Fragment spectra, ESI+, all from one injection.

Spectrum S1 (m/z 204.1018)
40-100% | 204.1017 [C12H14NO2+ (precursor)]
10-40% | 176.1069 [C11H14NO+ loss of CO]
0-10% | 185.9286; 139.9817; 136.8621; 59.8897
What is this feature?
The ion is C12H14NO2+. Estimated probability 0.94. Observed at 0.8 min.

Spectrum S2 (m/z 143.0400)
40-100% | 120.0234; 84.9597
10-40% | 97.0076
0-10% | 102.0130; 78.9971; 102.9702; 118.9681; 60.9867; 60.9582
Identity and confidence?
Not annotated. Observed at 1.5 min.

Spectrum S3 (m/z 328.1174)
40-100% | 310.1068 [C18H16NO4+ loss of H2O]; 238.0861 [C15H12NO2+ loss of C3H6O3]; 282.0760 [C16H12NO4+ loss of C2H6O]
10-40% | 328.1167 [C18H18NO5+ (precursor)]; 284.1286 [C17H18NO3+ loss of CO2]
0-10% | 210.0547 [C13H8NO2+ loss of C5H10O3]; 210.0908 [C14H12NO+ loss of C4H6O4]; 311.1115; 105.1030; 75.9520
Annotation?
Likely formula C18H17NO5 ([M+H]+, ion C18H18NO5+). Estimated probability 0.98. Observed at 2.4 min.

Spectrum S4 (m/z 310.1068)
40-100% | 310.1065 [C18H16NO4+ (precursor)]; 238.0863 [C15H12NO2+ loss of C3H4O2]
10-40% | 282.0754 [C16H12NO4+ loss of C2H4]
0-10% | 283.0787; 187.1991; 180.9366; 187.9886; 61.0058; 97.9874; 55.8973; 61.0825; 55.0710
Identity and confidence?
The ion is C18H16NO4+. Estimated probability 0.98. Observed at 2.4 min.
Structure candidates for C18H15NO4 [M+H]+, most likely first: 0.04 ethyl 4-(1,3-dioxo-4H-isoquinolin-2-yl)benzoate, CCOC(=O)c1ccc(N2C(=O)Cc3ccccc3C2=O)cc1; 0.03 ethyl 2-(4-hydroxyphenyl)-4-oxoquinoline-1-carboxylate, CCOC(=O)n1c(-c2ccc(O)cc2)cc(=O)c2ccccc21; 0.03 ethyl N-(2-oxo-3-phenylchromen-7-yl)carbamate, CCOC(=O)Nc1ccc2cc(-c3ccccc3)c(=O)oc2c1; 0.90 other

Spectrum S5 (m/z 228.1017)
40-100% | 228.1016 [C14H14NO2+ (precursor)]
10-40% | 200.1066 [C13H14NO+ loss of CO]; 199.0989 [C13H13NO+•]; 172.1120 [C12H14N+ loss of C2O2]
0-10% | 198.0907 [C13H12NO+ loss of CH2O]; 200.0702 [C12H10NO2+ loss of C2H4]; 184.0764 [C12H10NO+ loss of C2H4O]; 175.7904
Which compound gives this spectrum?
Likely formula C14H13NO2 ([M+H]+, ion C14H14NO2+). Estimated probability 0.89. Observed at 2.4 min.

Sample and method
Mass spectrometer: Q Exactive
Run type: standard
Method: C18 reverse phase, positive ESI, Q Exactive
Title: ABX 3D Mouse Plates 17-21
Accession: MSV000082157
